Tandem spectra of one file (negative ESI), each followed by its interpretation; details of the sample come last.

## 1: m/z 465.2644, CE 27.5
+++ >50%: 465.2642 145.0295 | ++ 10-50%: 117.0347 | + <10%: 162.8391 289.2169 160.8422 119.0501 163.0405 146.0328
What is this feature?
Ion C29H37O5-, likely [M-H]- of C29H38O5; structure open. Estimated probability 0.97.
Annotated peaks: 465.2642 precursor; 289.2169 C19H29O2- (C10H8O3 lost); 145.0295 C9H5O2-; 117.0347 C8H5O-

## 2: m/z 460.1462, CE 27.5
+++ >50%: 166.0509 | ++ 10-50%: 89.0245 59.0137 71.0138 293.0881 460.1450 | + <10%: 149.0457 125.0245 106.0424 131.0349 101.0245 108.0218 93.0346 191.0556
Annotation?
Ion C19H26NO12-, likely [M-H]- of C19H27NO12; structure open. Estimated probability 0.97.
Annotated peaks: 460.1450 precursor; 293.0881 C11H17O9- (C8H9NO3 lost); 166.0509 C8H8NO3-; 149.0457 C5H9O5-; 131.0349 C5H7O4-; 125.0245 C6H5O3-; 89.0245 C3H5O3-; 71.0138 C3H3O2-; 59.0137 C2H3O2-

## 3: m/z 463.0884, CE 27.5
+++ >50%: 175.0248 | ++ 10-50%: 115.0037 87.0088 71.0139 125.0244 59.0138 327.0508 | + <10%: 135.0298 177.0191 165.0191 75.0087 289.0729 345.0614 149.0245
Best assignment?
Ion C21H19O12-, likely [M-H]- of C21H20O12; structure open. Estimated probability 0.96.
Annotated peaks: 327.0508 C17H11O7- (C4H8O5 lost); 177.0191 C9H5O4-; 175.0248 C6H7O6-; 135.0298 C4H7O5-; 125.0244 C6H5O3-; 115.0037 C4H3O4-; 87.0088 C3H3O3-; 71.0139 C3H3O2-; 59.0138 C2H3O2-

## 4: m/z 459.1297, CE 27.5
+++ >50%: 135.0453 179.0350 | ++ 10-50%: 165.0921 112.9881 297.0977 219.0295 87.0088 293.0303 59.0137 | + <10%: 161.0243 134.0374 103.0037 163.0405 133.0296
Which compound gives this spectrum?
Ion C23H23O10-, likely [M-H]- of C23H24O10; structure open. Estimated probability 0.99.
Annotated peaks: 297.0977 C14H17O7- (C9H6O3 lost); 293.0303 C13H9O8- (C10H14O2 lost); 219.0295 C11H7O5-; 179.0350 C9H7O4-; 165.0921 C10H13O2-; 163.0405 C9H7O3-; 161.0243 C9H5O3-; 135.0453 C8H7O2-; 133.0296 C8H5O2-; 112.9881 C4HO4-; 103.0037 C3H3O4-; 87.0088 C3H3O3-; 59.0137 C2H3O2-

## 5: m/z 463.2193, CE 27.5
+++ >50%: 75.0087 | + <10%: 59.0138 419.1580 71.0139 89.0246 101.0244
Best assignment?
Composition C21H35O11-; not identified further. Estimated probability 0.98.
Annotated peaks: 75.0087 C2H3O3-; 59.0138 C2H3O2-

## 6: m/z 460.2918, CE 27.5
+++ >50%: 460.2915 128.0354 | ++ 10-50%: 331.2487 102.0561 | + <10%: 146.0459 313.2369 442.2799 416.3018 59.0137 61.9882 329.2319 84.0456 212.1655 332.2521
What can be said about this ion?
Composition C23H42NO8-; not identified further. Class: Carboxylic acids and derivatives. Estimated probability 1.00.
Annotated peaks: 460.2915 precursor; 416.3018 C22H42NO6- (CO2 lost); 331.2487 C18H35O5- (C5H7NO3 lost); 212.1655 C12H22NO2-; 146.0459 C5H8NO4-; 128.0354 C5H6NO3-; 102.0561 C4H8NO2-; 84.0456 C4H6NO-; 59.0137 C2H3O2-

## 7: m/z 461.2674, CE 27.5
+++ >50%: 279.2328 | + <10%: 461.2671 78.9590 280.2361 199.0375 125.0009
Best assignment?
Ion C23H42O7P-, likely [M-H]- of C23H43O7P; structure open. Class: Glycerophospholipids. Estimated probability 0.99.
Possible structures for C23H43O7P [M-H]- (probability): CCCCCC=CCC=CCCCCCCCC(=O)OCC(O)COP(=O)(O)OCC: 0.50; CCCCCC=CCC=CCCCCCCCC(=O)OC(CO)COP(=O)(O)OCC (in silico): 0.04; something else: 0.46
Annotated peaks: 461.2671 precursor; 279.2328 C18H31O2- (C5H11O5P lost); 78.9590 O3P-

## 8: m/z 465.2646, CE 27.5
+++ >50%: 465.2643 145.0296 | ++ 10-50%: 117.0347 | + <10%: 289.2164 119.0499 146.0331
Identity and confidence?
Ion C29H37O5-, likely [M-H]- of C29H38O5; structure open. Estimated probability 0.98.
Annotated peaks: 465.2643 precursor; 145.0296 C9H5O2-; 117.0347 C8H5O-

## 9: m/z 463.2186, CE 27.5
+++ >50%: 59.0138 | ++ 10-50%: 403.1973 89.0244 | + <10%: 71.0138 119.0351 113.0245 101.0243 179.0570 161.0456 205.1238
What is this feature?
Composition C21H35O11-; not identified further. Estimated probability 0.99.
Annotated peaks: 403.1973 C19H31O9- (C2H4O2 lost); 119.0351 C4H7O4-; 113.0245 C5H5O3-; 101.0243 C4H5O3-; 89.0244 C3H5O3-; 71.0138 C3H3O2-; 59.0138 C2H3O2-

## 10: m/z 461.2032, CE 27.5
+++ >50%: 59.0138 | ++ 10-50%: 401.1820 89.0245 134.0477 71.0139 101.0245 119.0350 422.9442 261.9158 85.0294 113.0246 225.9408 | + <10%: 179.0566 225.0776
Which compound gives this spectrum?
Composition C21H33O11-; not identified further. Estimated probability 1.00.
Annotated peaks: 401.1820 C19H29O9- (C2H4O2 lost); 225.0776 C11H13O5-; 179.0566 C6H11O6-; 119.0350 C4H7O4-; 113.0246 C5H5O3-; 101.0245 C4H5O3-; 89.0245 C3H5O3-; 85.0294 C4H5O2-; 71.0139 C3H3O2-; 59.0138 C2H3O2-

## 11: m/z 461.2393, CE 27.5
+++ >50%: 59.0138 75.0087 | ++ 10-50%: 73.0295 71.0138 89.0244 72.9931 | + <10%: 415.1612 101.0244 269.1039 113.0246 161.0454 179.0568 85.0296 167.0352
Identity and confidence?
Composition C22H37O10-; not identified further. Estimated probability 0.97.
Annotated peaks: 269.1039 C13H17O6- (C9H20O4 lost); 161.0454 C6H9O5-; 113.0246 C5H5O3-; 101.0244 C4H5O3-; 89.0244 C3H5O3-; 75.0087 C2H3O3-; 73.0295 C3H5O2-; 72.9931 C2HO3-; 71.0138 C3H3O2-; 59.0138 C2H3O2-

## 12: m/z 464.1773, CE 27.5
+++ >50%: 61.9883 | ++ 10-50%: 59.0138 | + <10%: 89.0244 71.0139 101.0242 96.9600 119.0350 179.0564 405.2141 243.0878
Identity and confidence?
Level 4: C19H30NO12-.
Annotated peaks: 101.0242 C4H5O3-; 89.0244 C3H5O3-; 71.0139 C3H3O2-; 59.0138 C2H3O2-

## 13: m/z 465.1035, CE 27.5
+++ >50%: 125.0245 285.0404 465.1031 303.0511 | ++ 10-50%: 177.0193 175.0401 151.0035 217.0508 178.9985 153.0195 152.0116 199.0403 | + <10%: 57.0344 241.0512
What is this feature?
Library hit: Taxifolin 7-glucoside; C21H22O12; [M-H]-; O1c2cc(OC3OC(CO)C(O)C(O)C3O)cc(O)c2C(=O)C(O)C1c1ccc(O)c(O)c1. Stereochemistry is not determined. Class: Phenylpropanoids and polyketides / Flavonoids.
Annotated peaks: 465.1031 precursor; 303.0511 C15H11O7- (C6H10O5 lost); 285.0404 C15H9O6- (C6H12O6 lost); 241.0512 C14H9O4-; 217.0508 C12H9O4-; 199.0403 C12H7O3-; 177.0193 C9H5O4-; 175.0401 C10H7O3-; 153.0195 C7H5O4-; 152.0116 C7H4O4-•; 125.0245 C6H5O3-; 57.0344 C3H5O-

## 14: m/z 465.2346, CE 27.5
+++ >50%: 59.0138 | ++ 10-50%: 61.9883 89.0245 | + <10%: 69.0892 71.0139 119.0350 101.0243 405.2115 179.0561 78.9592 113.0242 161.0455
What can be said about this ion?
Composition C21H37O11-; not identified further. Estimated probability 0.99.
Annotated peaks: 179.0561 C6H11O6-; 119.0350 C4H7O4-; 101.0243 C4H5O3-; 89.0245 C3H5O3-; 71.0139 C3H3O2-; 59.0138 C2H3O2-

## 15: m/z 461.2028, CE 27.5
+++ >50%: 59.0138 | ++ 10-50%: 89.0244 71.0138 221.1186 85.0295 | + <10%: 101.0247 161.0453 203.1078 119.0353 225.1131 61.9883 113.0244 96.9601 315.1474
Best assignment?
Composition C21H33O11-; not identified further. Estimated probability 0.99.
Annotated peaks: 225.1131 C12H17O4-; 221.1186 C13H17O3-; 203.1078 C13H15O2-; 161.0453 C6H9O5-; 119.0353 C4H7O4-; 113.0244 C5H5O3-; 101.0247 C4H5O3-; 89.0244 C3H5O3-; 85.0295 C4H5O2-; 71.0138 C3H3O2-; 59.0138 C2H3O2-

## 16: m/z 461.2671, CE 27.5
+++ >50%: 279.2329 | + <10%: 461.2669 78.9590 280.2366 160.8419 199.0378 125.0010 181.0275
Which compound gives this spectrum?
Ion C23H42O7P-, likely [M-H]- of C23H43O7P; structure open. Class: Glycerophospholipids. Estimated probability 0.99.
Possible structures for C23H43O7P [M-H]- (probability): CCCCCC=CCC=CCCCCCCCC(=O)OCC(O)COP(=O)(O)OCC: 0.50; CCCCCC=CCC=CCCCCCCCC(=O)OC(CO)COP(=O)(O)OCC (in silico): 0.04; something else: 0.46
Annotated peaks: 461.2669 precursor; 279.2329 C18H31O2- (C5H11O5P lost); 78.9590 O3P-

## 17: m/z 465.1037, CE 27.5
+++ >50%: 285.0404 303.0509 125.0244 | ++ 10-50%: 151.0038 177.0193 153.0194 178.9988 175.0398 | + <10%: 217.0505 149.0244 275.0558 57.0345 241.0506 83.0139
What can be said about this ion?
Neutral formula C21H22O12 ([M-H]-); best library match Taxifolin 7-glucoside, SMILES O=C1c2c(O)cc(OC3OC(CO)C(O)C(O)C3O)cc2OC(c2ccc(O)c(O)c2)C1O. Regioisomers cannot be ruled out by MS2. Compound class: Flavonoids.
Annotated peaks: 303.0509 C15H11O7- (C6H10O5 lost); 285.0404 C15H9O6- (C6H12O6 lost); 275.0558 C14H11O6- (C7H10O6 lost); 241.0506 C14H9O4-; 217.0505 C12H9O4-; 177.0193 C9H5O4-; 175.0398 C10H7O3-; 153.0194 C7H5O4-; 149.0244 C8H5O3-; 125.0244 C6H5O3-; 83.0139 C4H3O2-; 57.0345 C3H5O-

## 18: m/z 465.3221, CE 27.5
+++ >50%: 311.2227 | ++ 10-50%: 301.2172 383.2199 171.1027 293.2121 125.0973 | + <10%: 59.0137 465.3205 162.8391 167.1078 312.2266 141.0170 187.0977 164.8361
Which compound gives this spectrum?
Ion C27H45O6-, likely [M-H]- of C27H46O6; structure open. Estimated probability 0.89.
Annotated peaks: 465.3205 precursor; 311.2227 C18H31O4- (C9H14O2 lost); 301.2172 C20H29O2- (C7H16O4 lost); 293.2121 C18H29O3- (C9H16O3 lost); 171.1027 C9H15O3-; 167.1078 C10H15O2-; 125.0973 C8H13O-; 59.0137 C2H3O2-

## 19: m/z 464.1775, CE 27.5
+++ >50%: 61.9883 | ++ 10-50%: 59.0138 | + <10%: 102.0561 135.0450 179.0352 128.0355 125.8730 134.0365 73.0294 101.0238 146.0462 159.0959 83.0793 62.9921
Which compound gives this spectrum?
Precursor ion composition C19H30NO12-; no structure assigned.
Annotated peaks: 179.0352 C9H7O4-; 135.0450 C8H7O2-; 102.0561 C4H8NO2-; 59.0138 C2H3O2-

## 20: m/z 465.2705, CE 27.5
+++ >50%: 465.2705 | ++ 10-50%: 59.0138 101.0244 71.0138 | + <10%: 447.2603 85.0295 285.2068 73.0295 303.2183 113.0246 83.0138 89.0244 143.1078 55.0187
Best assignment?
Ion C22H41O10-, likely [M-H]- of C22H42O10; structure open. Estimated probability 0.97.
Annotated peaks: 465.2705 precursor; 447.2603 C22H39O9- (H2O lost); 303.2183 C16H31O5- (C6H10O5 lost); 285.2068 C16H29O4- (C6H12O6 lost); 143.1078 C8H15O2-; 113.0246 C5H5O3-; 101.0244 C4H5O3-; 89.0244 C3H5O3-; 85.0295 C4H5O2-; 83.0138 C4H3O2-; 73.0295 C3H5O2-; 71.0138 C3H3O2-; 59.0138 C2H3O2-; 55.0187 C3H3O-

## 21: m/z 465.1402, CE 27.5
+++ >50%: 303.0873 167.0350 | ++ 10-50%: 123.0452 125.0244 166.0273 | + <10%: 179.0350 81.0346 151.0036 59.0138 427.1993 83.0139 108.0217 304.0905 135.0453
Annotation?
Level 3: related to the [M-H]- ion of Phloridzin, O=C(CCc1ccc(O)cc1)c1c(O)cc(O)cc1OC1OC(CO)C(O)C(O)C1O, with +CH2O (+30.0106 Da). That gives C22H26O11 ([M-H]-). The formula is firmer than the structure.
Annotated peaks: 303.0873 C16H15O6- (C6H10O5 lost); 179.0350 C9H7O4-; 167.0350 C8H7O4-; 166.0273 C8H6O4-•; 135.0453 C8H7O2-; 125.0244 C6H5O3-; 123.0452 C7H7O2-; 83.0139 C4H3O2-; 81.0346 C5H5O-; 59.0138 C2H3O2-

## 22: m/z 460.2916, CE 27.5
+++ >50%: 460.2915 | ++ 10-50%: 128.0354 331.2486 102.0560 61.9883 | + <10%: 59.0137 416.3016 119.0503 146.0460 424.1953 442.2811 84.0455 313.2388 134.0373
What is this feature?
Composition C23H42NO8-; not identified further. Class: Carboxylic acids and derivatives. Estimated probability 1.00.
Annotated peaks: 460.2915 precursor; 442.2811 C23H40NO7- (H2O lost); 416.3016 C22H42NO6- (CO2 lost); 331.2486 C18H35O5- (C5H7NO3 lost); 313.2388 C18H33O4- (C5H9NO4 lost); 146.0460 C5H8NO4-; 128.0354 C5H6NO3-; 119.0503 C8H7O-; 102.0560 C4H8NO2-; 84.0455 C4H6NO-; 59.0137 C2H3O2-

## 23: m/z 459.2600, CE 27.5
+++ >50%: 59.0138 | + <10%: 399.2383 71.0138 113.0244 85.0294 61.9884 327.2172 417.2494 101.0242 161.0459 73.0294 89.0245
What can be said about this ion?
Composition C23H39O9-; not identified further. Estimated probability 0.93.
Annotated peaks: 399.2383 C21H35O7- (C2H4O2 lost); 327.2172 C18H31O5- (C5H8O4 lost); 113.0244 C5H5O3-; 85.0294 C4H5O2-; 71.0138 C3H3O2-; 59.0138 C2H3O2-

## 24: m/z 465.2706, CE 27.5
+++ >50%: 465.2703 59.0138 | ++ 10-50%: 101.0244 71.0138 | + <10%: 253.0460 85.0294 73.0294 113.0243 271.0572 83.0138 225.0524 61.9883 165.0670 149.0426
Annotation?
Ion C22H41O10-, likely [M-H]- of C22H42O10; structure open. Estimated probability 0.95.
Annotated peaks: 465.2703 precursor; 113.0243 C5H5O3-; 101.0244 C4H5O3-; 85.0294 C4H5O2-; 83.0138 C4H3O2-; 73.0294 C3H5O2-; 71.0138 C3H3O2-; 59.0138 C2H3O2-

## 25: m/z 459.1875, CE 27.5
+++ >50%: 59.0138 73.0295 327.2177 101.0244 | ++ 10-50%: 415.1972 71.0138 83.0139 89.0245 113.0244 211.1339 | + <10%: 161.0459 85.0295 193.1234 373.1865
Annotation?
Ion C21H31O11-, likely [M-H]- of C21H32O11; structure open. Estimated probability 0.95.
Annotated peaks: 415.1972 C20H31O9- (CO2 lost); 373.1865 C18H29O8- (C3H2O3 lost); 327.2177 C18H31O5- (C3O6 lost); 211.1339 C12H19O3-; 193.1234 C12H17O2-; 161.0459 C6H9O5-; 113.0244 C5H5O3-; 101.0244 C4H5O3-; 89.0245 C3H5O3-; 85.0295 C4H5O2-; 83.0139 C4H3O2-; 73.0295 C3H5O2-; 71.0138 C3H3O2-; 59.0138 C2H3O2-

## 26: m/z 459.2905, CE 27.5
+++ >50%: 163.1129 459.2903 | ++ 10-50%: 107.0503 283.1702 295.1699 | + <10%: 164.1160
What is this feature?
Ion C31H39O3-, likely [M-H]- of C31H40O3; structure open. Class: Benzene and substituted derivatives. Estimated probability 1.00.
Possible structures for C31H40O3 [M-H]- (probability): Cc1cc(Cc2cc(C)cc(C(C)(C)C)c2O)c(O)c(Cc2cc(C)cc(C(C)(C)C)c2O)c1: 0.48; CCCCc1cc(C)cc(Cc2cc(C)cc(Cc3cc(C)cc(CCCC)c3O)c2O)c1O: 0.05; something else: 0.47
Annotated peaks: 459.2903 precursor; 295.1699 C20H23O2- (C11H16O lost); 283.1702 C19H23O2- (C12H16O lost); 163.1129 C11H15O-; 107.0503 C7H7O-

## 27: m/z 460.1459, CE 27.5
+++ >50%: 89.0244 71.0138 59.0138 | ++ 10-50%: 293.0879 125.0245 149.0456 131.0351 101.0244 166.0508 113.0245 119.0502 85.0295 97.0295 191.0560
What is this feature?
Ion C19H26NO12-, likely [M-H]- of C19H27NO12; structure open. Estimated probability 0.98.
Annotated peaks: 293.0879 C11H17O9- (C8H9NO3 lost); 191.0560 C7H11O6-; 166.0508 C8H8NO3-; 149.0456 C5H9O5-; 131.0351 C5H7O4-; 125.0245 C6H5O3-; 119.0502 C8H7O-; 113.0245 C5H5O3-; 101.0244 C4H5O3-; 97.0295 C5H5O2-; 89.0244 C3H5O3-; 85.0295 C4H5O2-; 71.0138 C3H3O2-; 59.0138 C2H3O2-

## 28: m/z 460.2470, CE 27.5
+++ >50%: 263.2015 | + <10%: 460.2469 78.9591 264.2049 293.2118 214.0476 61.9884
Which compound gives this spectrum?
lysophosphatidylethanolamine; LPE 17:3; C22H40NO7P; [M-H]-.
Annotated peaks: 460.2469 precursor; 263.2015 C17H27O2- (C5H12NO5P lost); 78.9591 O3P-

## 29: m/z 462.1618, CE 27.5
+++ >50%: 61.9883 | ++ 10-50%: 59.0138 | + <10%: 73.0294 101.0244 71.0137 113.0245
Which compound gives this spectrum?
Precursor ion composition C19H28NO12-; no structure assigned.
Annotated peaks: 101.0244 C4H5O3-; 73.0294 C3H5O2-; 59.0138 C2H3O2-

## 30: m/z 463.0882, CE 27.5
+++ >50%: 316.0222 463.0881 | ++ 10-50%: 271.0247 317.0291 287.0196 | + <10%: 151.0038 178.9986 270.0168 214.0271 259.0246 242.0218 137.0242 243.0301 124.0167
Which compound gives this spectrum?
Level 2: Myricitrin | C21H20O12 | [M-H]- | CC1OC(Oc2c(-c3cc(O)c(O)c(O)c3)oc3cc(O)cc(O)c3c2=O)C(O)C(O)C1O Regioisomers cannot be ruled out by MS2. Class: Phenylpropanoids and polyketides / Flavonoids.
Annotated peaks: 463.0881 precursor; 316.0222 C15H8O8-•; 259.0246 C13H7O6-; 243.0301 C13H7O5-; 137.0242 C7H5O3-

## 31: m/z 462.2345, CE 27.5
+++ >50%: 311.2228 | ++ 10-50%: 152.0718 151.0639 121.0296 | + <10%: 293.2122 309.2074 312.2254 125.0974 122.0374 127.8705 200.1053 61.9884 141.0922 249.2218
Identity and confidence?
Precursor ion composition C21H36NO10-; no structure assigned.
Annotated peaks: 311.2228 C18H31O4- (C3H5NO6 lost); 309.2074 C18H29O4- (C3H7NO6 lost); 293.2122 C18H29O3- (C3H7NO7 lost); 152.0718 C8H10NO2-; 151.0639 C8H9NO2-•; 121.0296 C7H5O2-

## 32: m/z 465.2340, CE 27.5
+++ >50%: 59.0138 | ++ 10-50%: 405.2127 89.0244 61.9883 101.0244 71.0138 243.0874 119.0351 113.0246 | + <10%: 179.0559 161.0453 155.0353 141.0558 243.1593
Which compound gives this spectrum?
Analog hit: a known compound | CC(O)C=CC1(O)C(C)C(OC2OC(CO)C(O)C(O)C2O)C(O)CC1(C)C | [M+HCOO]- | delta +14.0157 | +CH2. Ion C21H37O11-, neutral C20H36O9. The scaffold is a hypothesis. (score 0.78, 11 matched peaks).
Annotated peaks: 405.2127 C19H33O9- (C2H4O2 lost); 179.0559 C6H11O6-; 161.0453 C6H9O5-; 119.0351 C4H7O4-; 113.0246 C5H5O3-; 101.0244 C4H5O3-; 89.0244 C3H5O3-; 71.0138 C3H3O2-; 59.0138 C2H3O2-

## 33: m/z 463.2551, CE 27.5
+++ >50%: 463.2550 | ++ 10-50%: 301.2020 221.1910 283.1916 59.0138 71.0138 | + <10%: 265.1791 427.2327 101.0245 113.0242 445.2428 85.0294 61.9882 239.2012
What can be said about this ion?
Composition C22H39O10-; not identified further. Estimated probability 1.00.
Annotated peaks: 463.2550 precursor; 301.2020 C16H29O5- (C6H10O5 lost); 283.1916 C16H27O4- (C6H12O6 lost); 239.2012 C15H27O2-; 221.1910 C15H25O-; 113.0242 C5H5O3-; 101.0245 C4H5O3-; 85.0294 C4H5O2-; 71.0138 C3H3O2-; 59.0138 C2H3O2-

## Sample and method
Species named by the depositors: Sagittaria trifolia
Instrument: Q Exactive
Dataset: Reference metabolome of Sagittaria trifolia, several tissues, redundant spectra removed
